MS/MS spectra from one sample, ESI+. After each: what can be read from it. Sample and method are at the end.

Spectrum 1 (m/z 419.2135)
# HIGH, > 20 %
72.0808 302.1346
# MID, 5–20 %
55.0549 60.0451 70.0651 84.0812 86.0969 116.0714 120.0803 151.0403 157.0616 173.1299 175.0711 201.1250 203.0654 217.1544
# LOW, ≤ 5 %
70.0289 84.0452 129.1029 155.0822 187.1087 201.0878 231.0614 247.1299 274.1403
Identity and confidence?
C17H31N4O8+; most likely C17H30N4O8 as [M+H]+. No structure assigned. RT 295 s. Energy setting: 30.
Fragment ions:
m/z 55.0549 C4H7+
m/z 60.0451 C2H6NO+
m/z 70.0651 C4H8N+
m/z 72.0808 C4H10N+
m/z 84.0452 C4H6NO+
m/z 84.0812 C5H10N+
m/z 86.0969 C5H12N+
m/z 116.0714 C5H10NO2+
m/z 120.0803 C8H10N+
m/z 129.1029 C6H13N2O+
m/z 157.0616 C6H9N2O3+
m/z 175.0711 C6H11N2O4+
m/z 187.1087 C8H15N2O3+
m/z 201.0878 C8H13N2O4+
m/z 203.0654 C7H11N2O5+
m/z 217.1544 C10H21N2O3+
m/z 247.1299 C10H19N2O5+
m/z 302.1346 C12H20N3O6+

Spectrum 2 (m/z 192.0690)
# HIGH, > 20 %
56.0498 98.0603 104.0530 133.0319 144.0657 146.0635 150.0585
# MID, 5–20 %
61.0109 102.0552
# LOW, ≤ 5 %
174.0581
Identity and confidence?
Neutral formula C7H13NO3S ([M+H]+); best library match N-acetyl-dl-methionine, SMILES CSCCC(N=C(C)O)C(=O)O. Could also be CCCC(=O)NC(CS)C(=O)O. Compound class: Organic acids and derivatives / Carboxylic acids and derivatives. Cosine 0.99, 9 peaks. RT 296 s. Energy setting: 30.
Fragment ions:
m/z 56.0498 C3H6N+
m/z 61.0109 C2H5S+
m/z 98.0603 C5H8NO+
m/z 102.0552 C4H8NO2+
m/z 104.0530 C4H10NS+
m/z 133.0319 C5H9O2S+
m/z 144.0657 C6H10NO3+
m/z 146.0635 C6H12NOS+
m/z 150.0585 C5H12NO2S+

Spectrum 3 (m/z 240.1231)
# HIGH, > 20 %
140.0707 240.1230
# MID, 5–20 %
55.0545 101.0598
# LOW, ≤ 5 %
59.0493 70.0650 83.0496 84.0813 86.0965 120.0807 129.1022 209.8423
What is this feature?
The ion is C12H18NO4+. RT 296 s. Energy setting: 30.
Fragment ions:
m/z 55.0545 C4H7+
m/z 59.0493 C3H7O+
m/z 70.0650 C4H8N+
m/z 83.0496 C5H7O+
m/z 84.0813 C5H10N+
m/z 86.0965 C5H12N+
m/z 101.0598 C5H9O2+
m/z 120.0807 C8H10N+
m/z 140.0707 C7H10NO2+
m/z 240.1230 C12H18NO4+ precursor

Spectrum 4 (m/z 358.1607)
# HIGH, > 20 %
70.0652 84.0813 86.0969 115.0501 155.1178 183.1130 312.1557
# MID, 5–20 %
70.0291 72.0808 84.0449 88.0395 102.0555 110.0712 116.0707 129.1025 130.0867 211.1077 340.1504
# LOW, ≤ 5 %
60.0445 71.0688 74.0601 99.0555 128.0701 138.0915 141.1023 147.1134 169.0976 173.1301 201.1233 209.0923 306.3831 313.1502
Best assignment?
The ion is C15H24N3O7+. RT 297 s. Energy setting: 30.
Fragment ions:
m/z 70.0291 C3H4NO+
m/z 70.0652 C4H8N+
m/z 72.0808 C4H10N+
m/z 84.0449 C4H6NO+
m/z 84.0813 C5H10N+
m/z 86.0969 C5H12N+
m/z 88.0395 C3H6NO2+
m/z 102.0555 C4H8NO2+
m/z 110.0712 C5H8N3+
m/z 115.0501 C4H7N2O2+
m/z 116.0707 C5H10NO2+
m/z 129.1025 C6H13N2O+
m/z 130.0867 C6H12NO2+
m/z 138.0915 C8H12NO+
m/z 141.1023 C7H13N2O+
m/z 147.1134 C6H15N2O2+
m/z 155.1178 C8H15N2O+
m/z 169.0976 C8H13N2O2+
m/z 183.1130 C9H15N2O2+
m/z 211.1077 C10H15N2O3+
m/z 312.1557 C14H22N3O5+
m/z 340.1504 C15H22N3O6+

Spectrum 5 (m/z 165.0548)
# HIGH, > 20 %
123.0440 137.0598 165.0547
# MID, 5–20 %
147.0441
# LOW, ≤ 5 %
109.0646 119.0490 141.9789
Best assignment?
The ion is C9H9O3+. RT 297 s. Energy setting: 30.
Fragment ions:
m/z 123.0440 C7H7O2+
m/z 137.0598 C8H9O2+
m/z 147.0441 C9H7O2+
m/z 165.0547 C9H9O3+ precursor

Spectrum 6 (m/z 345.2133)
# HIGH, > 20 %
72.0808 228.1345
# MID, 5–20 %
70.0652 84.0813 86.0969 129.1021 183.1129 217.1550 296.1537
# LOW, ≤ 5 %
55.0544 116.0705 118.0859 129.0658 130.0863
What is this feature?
C15H29N4O5+; most likely C15H28N4O5 as [M+H]+. No structure assigned. Class: Polypeptides. RT 297 s. Energy setting: 30.
Fragment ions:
m/z 70.0652 C4H8N+
m/z 72.0808 C4H10N+
m/z 84.0813 C5H10N+
m/z 86.0969 C5H12N+
m/z 129.1021 C6H13N2O+
m/z 183.1129 C9H15N2O2+
m/z 217.1550 C10H21N2O3+
m/z 228.1345 C10H18N3O3+

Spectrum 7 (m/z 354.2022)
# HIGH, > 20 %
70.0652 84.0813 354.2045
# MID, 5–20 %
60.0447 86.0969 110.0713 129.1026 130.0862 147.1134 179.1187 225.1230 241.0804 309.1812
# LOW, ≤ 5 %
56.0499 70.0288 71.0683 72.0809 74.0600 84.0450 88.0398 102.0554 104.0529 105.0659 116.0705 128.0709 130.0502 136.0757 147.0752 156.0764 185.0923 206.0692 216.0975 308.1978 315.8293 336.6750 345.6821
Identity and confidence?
Tentative composition C17H28N3O5+. RT 298 s. Energy setting: 30.
Fragment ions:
m/z 56.0499 C3H6N+
m/z 60.0447 C2H6NO+
m/z 70.0288 C3H4NO+
m/z 70.0652 C4H8N+
m/z 72.0809 C4H10N+
m/z 74.0600 C3H8NO+
m/z 84.0450 C4H6NO+
m/z 84.0813 C5H10N+
m/z 86.0969 C5H12N+
m/z 88.0398 C3H6NO2+
m/z 102.0554 C4H8NO2+
m/z 105.0659 C3H9N2O2+
m/z 110.0713 C5H8N3+
m/z 116.0705 C5H10NO2+
m/z 128.0709 C6H10NO2+
m/z 129.1026 C6H13N2O+
m/z 130.0502 C5H8NO3+
m/z 130.0862 C6H12NO2+
m/z 136.0757 C8H10NO+
m/z 147.1134 C6H15N2O2+
m/z 156.0764 C6H10N3O2+
m/z 179.1187 C10H15N2O+
m/z 185.0923 C8H13N2O3+
m/z 216.0975 C8H14N3O4+
m/z 225.1230 C11H17N2O3+
m/z 308.1978 C16H26N3O3+
m/z 309.1812 C16H25N2O4+
m/z 354.2045 C17H28N3O5+ precursor

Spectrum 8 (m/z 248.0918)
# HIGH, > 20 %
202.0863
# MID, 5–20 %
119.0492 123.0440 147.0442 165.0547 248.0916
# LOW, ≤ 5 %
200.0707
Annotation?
C13H14NO4+; most likely C13H13NO4 as [M+H]+. No structure assigned. Class: Carboxylic acids and derivatives. RT 298 s. Energy setting: 30.
Structure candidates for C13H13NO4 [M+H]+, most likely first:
2-(but-2-ynoylamino)-3-(4-hydroxyphenyl)propanoic acid, CC#CC(=O)NC(Cc1ccc(O)cc1)C(=O)O, p=0.30
not listed, p=0.70
Fragment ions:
m/z 119.0492 C8H7O+
m/z 123.0440 C7H7O2+
m/z 147.0442 C9H7O2+
m/z 165.0547 C9H9O3+
m/z 202.0863 C12H12NO2+
m/z 248.0916 C13H14NO4+ precursor

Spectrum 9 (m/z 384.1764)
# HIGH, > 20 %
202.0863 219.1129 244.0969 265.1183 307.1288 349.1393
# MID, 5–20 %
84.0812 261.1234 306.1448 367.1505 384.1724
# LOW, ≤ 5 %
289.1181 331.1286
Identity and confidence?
The ion is C17H26N3O7+. Class: Carboxylic acids and derivatives. RT 299 s. Energy setting: 30.
Fragment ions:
m/z 84.0812 C5H10N+
m/z 202.0863 C12H12NO2+
m/z 219.1129 C12H15N2O2+
m/z 244.0969 C14H14NO3+
m/z 261.1234 C14H17N2O3+
m/z 265.1183 C13H17N2O4+
m/z 289.1181 C15H17N2O4+
m/z 306.1448 C15H20N3O4+
m/z 307.1288 C15H19N2O5+
m/z 349.1393 C17H21N2O6+
m/z 367.1505 C17H23N2O7+
m/z 384.1724 C17H26N3O7+ precursor

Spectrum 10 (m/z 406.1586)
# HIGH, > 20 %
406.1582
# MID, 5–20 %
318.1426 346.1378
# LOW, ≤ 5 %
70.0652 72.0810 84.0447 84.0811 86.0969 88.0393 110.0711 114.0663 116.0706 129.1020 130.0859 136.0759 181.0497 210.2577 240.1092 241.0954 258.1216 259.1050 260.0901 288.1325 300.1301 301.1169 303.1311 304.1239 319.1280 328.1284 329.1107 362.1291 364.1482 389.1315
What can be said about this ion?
The ion is C17H25N3NaO7+. Class: Carboxylic acids and derivatives. Another ion of the same compound would help confirm this. RT 299 s. Energy setting: 30.
Fragment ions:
m/z 70.0652 C4H8N+
m/z 72.0810 C4H10N+
m/z 84.0447 C4H6NO+
m/z 84.0811 C5H10N+
m/z 86.0969 C5H12N+
m/z 88.0393 C3H6NO2+
m/z 110.0711 C5H8N3+
m/z 116.0706 C5H10NO2+
m/z 129.1020 C6H13N2O+
m/z 130.0859 C6H12NO2+
m/z 136.0759 C8H10NO+
m/z 181.0497 C9H9O4+
m/z 241.0954 C12H14N2NaO2+
m/z 258.1216 C12H17N3NaO2+
m/z 259.1050 C12H16N2NaO3+
m/z 260.0901 C12H15NNaO4+
m/z 288.1325 C13H19N3NaO3+
m/z 301.1169 C14H18N2NaO4+
m/z 303.1311 C14H20N2NaO4+
m/z 318.1426 C14H21N3NaO4+
m/z 329.1107 C15H18N2NaO5+
m/z 346.1378 C15H21N3NaO5+
m/z 364.1482 C15H23N3NaO6+
m/z 389.1315 C17H22N2NaO7+
m/z 406.1582 C17H25N3NaO7+ precursor

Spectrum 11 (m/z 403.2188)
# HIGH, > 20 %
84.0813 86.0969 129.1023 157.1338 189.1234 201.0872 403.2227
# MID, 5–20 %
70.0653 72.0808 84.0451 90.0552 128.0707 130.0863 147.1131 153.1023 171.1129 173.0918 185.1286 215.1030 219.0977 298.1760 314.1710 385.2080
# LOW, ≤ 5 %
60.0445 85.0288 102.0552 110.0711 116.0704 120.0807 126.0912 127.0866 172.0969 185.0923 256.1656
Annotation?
C17H31N4O7+; most likely C17H30N4O7 as [M+H]+. No structure assigned. Class: Carboxylic acids and derivatives. RT 300 s. Energy setting: 30.
Fragment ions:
m/z 70.0653 C4H8N+
m/z 72.0808 C4H10N+
m/z 84.0451 C4H6NO+
m/z 84.0813 C5H10N+
m/z 86.0969 C5H12N+
m/z 90.0552 C3H8NO2+
m/z 102.0552 C4H8NO2+
m/z 126.0912 C7H12NO+
m/z 128.0707 C6H10NO2+
m/z 129.1023 C6H13N2O+
m/z 130.0863 C6H12NO2+
m/z 147.1131 C6H15N2O2+
m/z 153.1023 C8H13N2O+
m/z 157.1338 C8H17N2O+
m/z 171.1129 C8H15N2O2+
m/z 173.0918 C7H13N2O3+
m/z 185.0923 C8H13N2O3+
m/z 185.1286 C9H17N2O2+
m/z 189.1234 C8H17N2O3+
m/z 201.0872 C8H13N2O4+
m/z 215.1030 C9H15N2O4+
m/z 219.0977 C8H15N2O5+
m/z 298.1760 C14H24N3O4+
m/z 314.1710 C14H24N3O5+
m/z 385.2080 C17H29N4O6+
m/z 403.2227 C17H31N4O7+ precursor

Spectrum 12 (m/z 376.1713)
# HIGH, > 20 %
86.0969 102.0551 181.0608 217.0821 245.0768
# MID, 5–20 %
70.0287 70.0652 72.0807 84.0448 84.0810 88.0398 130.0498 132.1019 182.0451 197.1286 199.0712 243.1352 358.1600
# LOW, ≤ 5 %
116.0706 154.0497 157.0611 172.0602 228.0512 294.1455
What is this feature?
C15H26N3O8+; most likely C15H25N3O8 as [M+H]+. No structure assigned. Class: Polypeptides. RT 300 s. Energy setting: 30.
Structure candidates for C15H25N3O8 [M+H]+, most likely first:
Asp-Glu-Leu, CC(C)CC(NC(=O)C(CCC(=O)O)NC(=O)C(N)CC(=O)O)C(=O)O, p=0.10
Asp-Glu-Ile, CCC(C)C(NC(=O)C(CCC(=O)O)NC(=O)C(N)CC(=O)O)C(=O)O, p=0.07
Glu-Asp-Ile, CCC(C)C(NC(=O)C(CC(=O)O)NC(=O)C(N)CCC(=O)O)C(=O)O, p=0.04
not listed, p=0.79
Fragment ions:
m/z 70.0287 C3H4NO+
m/z 70.0652 C4H8N+
m/z 72.0807 C4H10N+
m/z 84.0448 C4H6NO+
m/z 84.0810 C5H10N+
m/z 86.0969 C5H12N+
m/z 88.0398 C3H6NO2+
m/z 102.0551 C4H8NO2+
m/z 130.0498 C5H8NO3+
m/z 132.1019 C6H14NO2+
m/z 154.0497 C7H8NO3+
m/z 157.0611 C6H9N2O3+
m/z 172.0602 C7H10NO4+
m/z 181.0608 C8H9N2O3+
m/z 182.0451 C8H8NO4+
m/z 197.1286 C10H17N2O2+
m/z 199.0712 C8H11N2O4+
m/z 217.0821 C8H13N2O5+
m/z 245.0768 C9H13N2O6+
m/z 358.1600 C15H24N3O7+

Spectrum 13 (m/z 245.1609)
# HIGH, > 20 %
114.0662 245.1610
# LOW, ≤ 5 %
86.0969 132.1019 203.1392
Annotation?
C10H21N4O3+; most likely C10H20N4O3 as [M+H]+. No structure assigned. Class: Carboxylic acids and derivatives. RT 302 s. Energy setting: 30.
Structure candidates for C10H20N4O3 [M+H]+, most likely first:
CCC(C)C(NC(=O)CN(C)C(=N)N)C(=O)O, p=0.11
CC(C)CC(NC(=O)CN(C)C(=N)N)C(=O)O, p=0.10
not listed, p=0.79
Fragment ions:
m/z 86.0969 C5H12N+
m/z 114.0662 C4H8N3O+
m/z 132.1019 C6H14NO2+
m/z 245.1610 C10H21N4O3+ precursor

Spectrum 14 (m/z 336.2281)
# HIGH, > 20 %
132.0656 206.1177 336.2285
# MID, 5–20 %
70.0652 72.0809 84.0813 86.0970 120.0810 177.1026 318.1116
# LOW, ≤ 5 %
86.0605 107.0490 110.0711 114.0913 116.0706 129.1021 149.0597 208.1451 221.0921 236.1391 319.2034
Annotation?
C18H30N3O3+; most likely C18H29N3O3 as [M+H]+. No structure assigned. RT 302 s. Energy setting: 30.
Fragment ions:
m/z 70.0652 C4H8N+
m/z 72.0809 C4H10N+
m/z 84.0813 C5H10N+
m/z 86.0605 C4H8NO+
m/z 86.0970 C5H12N+
m/z 107.0490 C7H7O+
m/z 114.0913 C6H12NO+
m/z 120.0810 C8H10N+
m/z 129.1021 C6H13N2O+
m/z 132.0656 C5H10NO3+
m/z 149.0597 C9H9O2+
m/z 177.1026 C10H13N2O+
m/z 206.1177 C12H16NO2+
m/z 221.0921 C11H13N2O3+
m/z 236.1391 C12H18N3O2+
m/z 336.2285 C18H30N3O3+ precursor

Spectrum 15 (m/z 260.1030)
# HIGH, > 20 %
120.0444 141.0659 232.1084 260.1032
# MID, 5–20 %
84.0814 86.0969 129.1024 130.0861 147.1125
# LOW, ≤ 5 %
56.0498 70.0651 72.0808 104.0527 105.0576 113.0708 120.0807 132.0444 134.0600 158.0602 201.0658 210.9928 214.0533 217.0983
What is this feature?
The ion is C13H14N3O3+. Another ion of the same compound would help confirm this. RT 302 s. Energy setting: 30.
Fragment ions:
m/z 56.0498 C3H6N+
m/z 70.0651 C4H8N+
m/z 84.0814 C5H10N+
m/z 113.0708 C5H9N2O+
m/z 120.0444 C7H6NO+
m/z 132.0444 C8H6NO+
m/z 134.0600 C8H8NO+
m/z 141.0659 C6H9N2O2+
m/z 158.0602 C10H8NO+
m/z 232.1084 C12H14N3O2+
m/z 260.1032 C13H14N3O3+ precursor

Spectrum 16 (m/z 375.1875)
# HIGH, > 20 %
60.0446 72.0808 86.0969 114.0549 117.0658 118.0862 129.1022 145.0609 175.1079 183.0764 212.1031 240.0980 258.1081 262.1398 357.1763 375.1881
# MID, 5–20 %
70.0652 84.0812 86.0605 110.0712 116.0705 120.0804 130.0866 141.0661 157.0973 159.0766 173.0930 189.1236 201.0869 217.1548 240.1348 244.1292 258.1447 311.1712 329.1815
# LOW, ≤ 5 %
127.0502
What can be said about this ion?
C15H27N4O7+; most likely C15H26N4O7 as [M+H]+. No structure assigned. Class: Polypeptides. RT 303 s. Energy setting: 30.
Structure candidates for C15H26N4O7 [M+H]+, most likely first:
CC(=O)NC(C)C(=O)NC(CO)C(=O)NCC(=O)NC(C(=O)O)C(C)C (in silico), p=0.20
not listed, p=0.80
Fragment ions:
m/z 60.0446 C2H6NO+
m/z 70.0652 C4H8N+
m/z 72.0808 C4H10N+
m/z 84.0812 C5H10N+
m/z 86.0605 C4H8NO+
m/z 86.0969 C5H12N+
m/z 110.0712 C5H8N3+
m/z 114.0549 C5H8NO2+
m/z 116.0705 C5H10NO2+
m/z 117.0658 C4H9N2O2+
m/z 118.0862 C5H12NO2+
m/z 120.0804 C8H10N+
m/z 127.0502 C5H7N2O2+
m/z 129.1022 C6H13N2O+
m/z 130.0866 C6H12NO2+
m/z 141.0661 C6H9N2O2+
m/z 145.0609 C5H9N2O3+
m/z 157.0973 C7H13N2O2+
m/z 159.0766 C6H11N2O3+
m/z 173.0930 C7H13N2O3+
m/z 175.1079 C7H15N2O3+
m/z 183.0764 C8H11N2O3+
m/z 189.1236 C8H17N2O3+
m/z 201.0869 C8H13N2O4+
m/z 212.1031 C9H14N3O3+
m/z 217.1548 C10H21N2O3+
m/z 240.0980 C10H14N3O4+
m/z 240.1348 C11H18N3O3+
m/z 244.1292 C10H18N3O4+
m/z 258.1081 C10H16N3O5+
m/z 258.1447 C11H20N3O4+
m/z 262.1398 C10H20N3O5+
m/z 311.1712 C14H23N4O4+
m/z 329.1815 C14H25N4O5+
m/z 357.1763 C15H25N4O6+
m/z 375.1881 C15H27N4O7+ precursor

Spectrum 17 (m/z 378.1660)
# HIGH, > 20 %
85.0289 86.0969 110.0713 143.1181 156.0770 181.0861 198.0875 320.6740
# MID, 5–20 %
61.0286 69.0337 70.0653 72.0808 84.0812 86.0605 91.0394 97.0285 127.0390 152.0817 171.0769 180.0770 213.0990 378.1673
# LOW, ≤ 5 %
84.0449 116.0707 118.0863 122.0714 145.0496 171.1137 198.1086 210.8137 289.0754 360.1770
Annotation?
The ion is C18H24N3O6+. Another ion of the same compound would help confirm this. RT 304 s. Energy setting: 30.
Fragment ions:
m/z 61.0286 C2H5O2+
m/z 69.0337 C4H5O+
m/z 70.0653 C4H8N+
m/z 72.0808 C4H10N+
m/z 84.0812 C5H10N+
m/z 85.0289 C4H5O2+
m/z 86.0605 C4H8NO+
m/z 86.0969 C5H12N+
m/z 91.0394 C3H7O3+
m/z 97.0285 C5H5O2+
m/z 110.0713 C5H8N3+
m/z 116.0707 C5H10NO2+
m/z 127.0390 C6H7O3+
m/z 143.1181 C7H15N2O+
m/z 152.0817 C7H10N3O+
m/z 156.0770 C6H10N3O2+
m/z 171.0769 C7H11N2O3+
m/z 171.1137 C8H15N2O2+
m/z 180.0770 C8H10N3O2+
m/z 181.0861 C10H13O3+
m/z 198.0875 C8H12N3O3+
m/z 378.1673 C18H24N3O6+ precursor

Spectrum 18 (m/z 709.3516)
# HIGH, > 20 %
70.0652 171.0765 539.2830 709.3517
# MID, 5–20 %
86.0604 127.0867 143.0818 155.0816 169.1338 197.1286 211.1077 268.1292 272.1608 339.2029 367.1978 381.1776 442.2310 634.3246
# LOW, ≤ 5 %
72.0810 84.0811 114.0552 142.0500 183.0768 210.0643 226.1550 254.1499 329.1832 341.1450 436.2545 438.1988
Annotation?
C31H49N8O11+; most likely C31H48N8O11 as [M+H]+. No structure assigned. Class: Polypeptides. RT 305 s. Energy setting: 30.
Fragment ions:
m/z 70.0652 C4H8N+
m/z 72.0810 C4H10N+
m/z 86.0604 C4H8NO+
m/z 114.0552 C5H8NO2+
m/z 127.0867 C6H11N2O+
m/z 142.0500 C6H8NO3+
m/z 143.0818 C6H11N2O2+
m/z 155.0816 C7H11N2O2+
m/z 169.1338 C9H17N2O+
m/z 171.0765 C7H11N2O3+
m/z 183.0768 C8H11N2O3+
m/z 197.1286 C10H17N2O2+
m/z 211.1077 C10H15N2O3+
m/z 226.1550 C11H20N3O2+
m/z 254.1499 C12H20N3O3+
m/z 268.1292 C12H18N3O4+
m/z 272.1608 C12H22N3O4+
m/z 339.2029 C16H27N4O4+
m/z 442.2310 C19H32N5O7+
m/z 539.2830 C24H39N6O8+
m/z 709.3517 C31H49N8O11+ precursor

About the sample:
Mass spectrometer: Thermo Q Exactive Orbitrap
Study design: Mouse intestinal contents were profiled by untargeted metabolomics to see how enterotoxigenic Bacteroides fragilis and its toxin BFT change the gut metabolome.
Sample metadata: run type: pooled QC; chromatography: Reversed phase; Thermo Hypersil GOLD aQ (100 x 2.1mm,1.9um); material: Feces
Dataset: An anaerobic pathogen operates oxidative metabolism to colonize the inflamed intestine
